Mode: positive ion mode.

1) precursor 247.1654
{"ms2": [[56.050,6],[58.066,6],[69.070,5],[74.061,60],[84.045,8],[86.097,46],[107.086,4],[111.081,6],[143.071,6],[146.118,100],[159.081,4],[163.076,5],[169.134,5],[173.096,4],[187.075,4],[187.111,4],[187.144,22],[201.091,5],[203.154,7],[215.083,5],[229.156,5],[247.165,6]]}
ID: Ion formula C11H23N2O4+; adduct and structure open. Class: Carboxylic acids and derivatives. Confidence 1.00. RT = 3.6 min.
Assigned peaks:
  247.165 precursor
  229.156 C11H21N2O3+
  187.144 C9H19N2O2+
  169.134 C9H17N2O+
  146.118 C7H16NO2+
  143.071 C7H11O3+
  111.081 C7H11O+
  107.086 C8H11+
  86.097 C5H12N+
  84.045 C4H6NO+
  74.061 C3H8NO+
  69.070 C5H9+
  58.066 C3H8N+
  56.050 C3H6N+

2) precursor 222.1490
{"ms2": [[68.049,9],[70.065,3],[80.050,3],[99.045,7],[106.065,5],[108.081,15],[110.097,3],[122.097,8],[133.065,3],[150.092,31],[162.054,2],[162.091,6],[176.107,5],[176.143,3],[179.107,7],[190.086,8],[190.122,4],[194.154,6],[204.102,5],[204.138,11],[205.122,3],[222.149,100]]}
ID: Ion formula C13H20NO2+; adduct and structure open. Confidence 1.00. RT = 3.7 min.
Assigned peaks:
  222.149 precursor
  205.122 C13H17O2+
  204.138 C13H18NO+
  194.154 C12H20NO+
  179.107 C11H15O2+
  176.143 C12H18N+
  176.107 C11H14NO+
  162.091 C10H12NO+
  150.092 C9H12NO+
  133.065 C9H9O+
  122.097 C8H12N+
  110.097 C7H12N+
  108.081 C7H10N+
  106.065 C7H8N+
  99.045 C5H7O2+
  80.050 C5H6N+
  70.065 C4H8N+
  68.049 C4H6N+

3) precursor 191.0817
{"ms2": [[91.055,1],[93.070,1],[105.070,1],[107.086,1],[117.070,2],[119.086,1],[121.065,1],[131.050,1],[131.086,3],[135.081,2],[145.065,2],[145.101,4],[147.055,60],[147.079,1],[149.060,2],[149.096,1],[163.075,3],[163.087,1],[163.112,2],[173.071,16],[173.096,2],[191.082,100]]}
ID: Ion formula C10H11N2O2+; adduct and structure open. Confidence 1.00. RT = 3.7 min.
Assigned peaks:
  191.082 precursor
  173.071 C10H9N2O+
  147.055 C8H7N2O+

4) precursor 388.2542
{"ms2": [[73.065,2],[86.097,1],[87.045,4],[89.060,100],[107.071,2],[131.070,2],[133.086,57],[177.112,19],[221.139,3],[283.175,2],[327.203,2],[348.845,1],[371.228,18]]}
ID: Octaethylene glycol, OCCOCCOCCOCCOCCOCCOCCOCCO; C16H34O9, [M+NH4]+. No standard was run. Confidence 0.91. RT = 3.7 min.
Assigned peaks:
  371.228 C16H35O9+
  177.112 C8H17O4+
  133.086 C6H13O3+
  89.060 C4H9O2+
Structure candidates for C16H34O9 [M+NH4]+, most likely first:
  Octaethylene glycol, OCCOCCOCCOCCOCCOCCOCCOCCO 0.91
  not listed 0.09

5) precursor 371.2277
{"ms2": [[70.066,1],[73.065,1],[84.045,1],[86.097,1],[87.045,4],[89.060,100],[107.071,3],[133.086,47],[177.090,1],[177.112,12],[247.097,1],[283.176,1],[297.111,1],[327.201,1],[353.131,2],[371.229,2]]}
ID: Ion formula C16H35O9+; adduct and structure open. Confidence 0.99. Possibly an in-source product of scan 4. RT = 3.7 min.
Assigned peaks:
  371.229 precursor
  177.112 C8H17O4+
  133.086 C6H13O3+
  89.060 C4H9O2+

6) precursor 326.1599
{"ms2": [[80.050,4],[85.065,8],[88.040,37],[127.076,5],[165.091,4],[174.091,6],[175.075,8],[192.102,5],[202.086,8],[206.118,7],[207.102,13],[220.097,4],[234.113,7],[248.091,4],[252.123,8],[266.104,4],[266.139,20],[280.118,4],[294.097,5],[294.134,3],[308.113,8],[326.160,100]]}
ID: Ion C16H24NO6+, likely [M+H]+ of C16H23NO6; structure open. Confidence 0.87. RT = 3.8 min.
Assigned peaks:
  326.160 precursor
  294.134 C15H20NO5+
  280.118 C14H18NO5+
  266.139 C14H20NO4+
  266.104 C13H16NO5+
  252.123 C13H18NO4+
  234.113 C13H16NO3+
  220.097 C12H14NO3+
  207.102 C12H15O3+
  206.118 C12H16NO2+
  192.102 C11H14NO2+
  175.075 C11H11O2+
  174.091 C11H12NO+
  165.091 C10H13O2+
  127.076 C7H11O2+
  88.040 C3H6NO2+
  85.065 C5H9O+
  80.050 C5H6N+

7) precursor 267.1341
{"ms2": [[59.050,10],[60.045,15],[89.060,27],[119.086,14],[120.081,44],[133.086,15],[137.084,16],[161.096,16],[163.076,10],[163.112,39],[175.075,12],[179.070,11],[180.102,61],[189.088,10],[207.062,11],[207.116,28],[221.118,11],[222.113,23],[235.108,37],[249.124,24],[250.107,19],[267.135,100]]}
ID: Ion C13H19N2O4+, likely [M+H]+ of C13H18N2O4; structure open. Class: Carboxylic acids and derivatives. Confidence 0.96. RT = 3.8 min.
Assigned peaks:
  267.135 precursor
  249.124 C13H17N2O3+
  235.108 C12H15N2O3+
  222.113 C12H16NO3+
  189.088 C7H13N2O4+
  180.102 C10H14NO2+
  179.070 C10H11O3+
  163.112 C11H15O+
  163.076 C10H11O2+
  161.096 C11H13O+
  137.084 C8H11NO+•
  133.086 C6H13O3+
  120.081 C8H10N+
  119.086 C9H11+
  89.060 C4H9O2+
  60.045 C2H6NO+
  59.050 C3H7O+

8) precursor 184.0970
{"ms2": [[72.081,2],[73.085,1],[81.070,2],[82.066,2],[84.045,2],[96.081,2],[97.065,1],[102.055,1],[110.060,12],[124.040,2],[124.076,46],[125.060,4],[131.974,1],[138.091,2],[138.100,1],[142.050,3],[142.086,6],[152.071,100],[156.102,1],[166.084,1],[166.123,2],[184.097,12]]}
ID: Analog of Hydroxytyrosol (OCCc1ccc(O)c(O)c1); mass difference +29.0265, +CH3N. Ion C9H14NO3+, neutral C9H13NO3. The scaffold is a hypothesis. RT = 3.8 min.
Assigned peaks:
  184.097 precursor
  152.071 C8H10NO2+
  124.076 C7H10NO+
  96.081 C6H10N+
  82.066 C5H8N+
  81.070 C6H9+

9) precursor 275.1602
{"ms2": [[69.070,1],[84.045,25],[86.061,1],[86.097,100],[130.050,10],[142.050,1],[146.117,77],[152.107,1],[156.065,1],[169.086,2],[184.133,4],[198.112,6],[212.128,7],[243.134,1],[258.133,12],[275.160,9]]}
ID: Ion C12H23N2O5+, likely [M+H]+ of C12H22N2O5; structure open. Class: Carboxylic acids and derivatives. Confidence 1.00. RT = 3.8 min.
Assigned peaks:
  275.160 precursor
  258.133 C12H20NO5+
  212.128 C11H18NO3+
  198.112 C10H16NO3+
  184.133 C10H18NO2+
  146.117 C7H16NO2+
  130.050 C5H8NO3+
  86.097 C5H12N+
  84.045 C4H6NO+
Structure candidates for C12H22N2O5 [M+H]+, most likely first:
  COC(=O)C(CC(C)C)NC(=O)CCC(N)C(=O)O (in silico) 0.23
  not listed 0.77

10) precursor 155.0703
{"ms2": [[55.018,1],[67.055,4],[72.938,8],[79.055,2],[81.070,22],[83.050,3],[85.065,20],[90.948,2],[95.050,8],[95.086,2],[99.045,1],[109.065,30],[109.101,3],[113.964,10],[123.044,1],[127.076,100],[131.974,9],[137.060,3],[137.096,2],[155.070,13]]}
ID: Ion formula C8H11O3+; adduct and structure open. Confidence 1.00. RT = 3.8 min.
Assigned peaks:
  155.070 precursor
  127.076 C7H11O2+
  109.065 C7H9O+
  95.050 C6H7O+
  85.065 C5H9O+
  81.070 C6H9+
  67.055 C5H7+

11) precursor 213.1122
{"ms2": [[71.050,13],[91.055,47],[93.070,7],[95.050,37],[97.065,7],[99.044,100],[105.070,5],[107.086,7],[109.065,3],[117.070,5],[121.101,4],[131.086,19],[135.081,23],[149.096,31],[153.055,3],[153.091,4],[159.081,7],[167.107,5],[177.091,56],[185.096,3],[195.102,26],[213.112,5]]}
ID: Ion formula C11H17O4+; adduct and structure open. Confidence 1.00. RT = 3.8 min.
Assigned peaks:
  213.112 precursor
  195.102 C11H15O3+
  177.091 C11H13O2+
  167.107 C10H15O2+
  159.081 C11H11O+
  153.091 C9H13O2+
  149.096 C10H13O+
  135.081 C9H11O+
  131.086 C10H11+
  117.070 C9H9+
  107.086 C8H11+
  105.070 C8H9+
  99.044 C5H7O2+
  97.065 C6H9O+
  95.050 C6H7O+
  93.070 C7H9+
  91.055 C7H7+
  71.050 C4H7O+

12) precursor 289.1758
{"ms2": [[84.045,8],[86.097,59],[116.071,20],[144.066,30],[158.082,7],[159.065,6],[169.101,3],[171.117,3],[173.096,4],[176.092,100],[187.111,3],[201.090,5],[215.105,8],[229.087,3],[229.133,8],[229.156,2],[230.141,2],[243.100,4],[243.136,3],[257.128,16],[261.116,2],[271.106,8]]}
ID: Ion C13H25N2O5+, likely [M+H]+ of C13H24N2O5; structure open. Confidence 0.97. RT = 3.8 min.
Assigned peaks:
  176.092 C7H14NO4+
  159.065 C7H11O4+
  158.082 C7H12NO3+
  144.066 C6H10NO3+
  116.071 C5H10NO2+
  86.097 C5H12N+
  84.045 C4H6NO+

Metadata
Source given for the study: dissolved organic matter
MS platform: Q Exactive Plus
Preparation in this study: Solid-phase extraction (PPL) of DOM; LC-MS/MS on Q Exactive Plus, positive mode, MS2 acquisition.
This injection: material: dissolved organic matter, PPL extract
Study: NIOZ data for DOM interlaboratory study
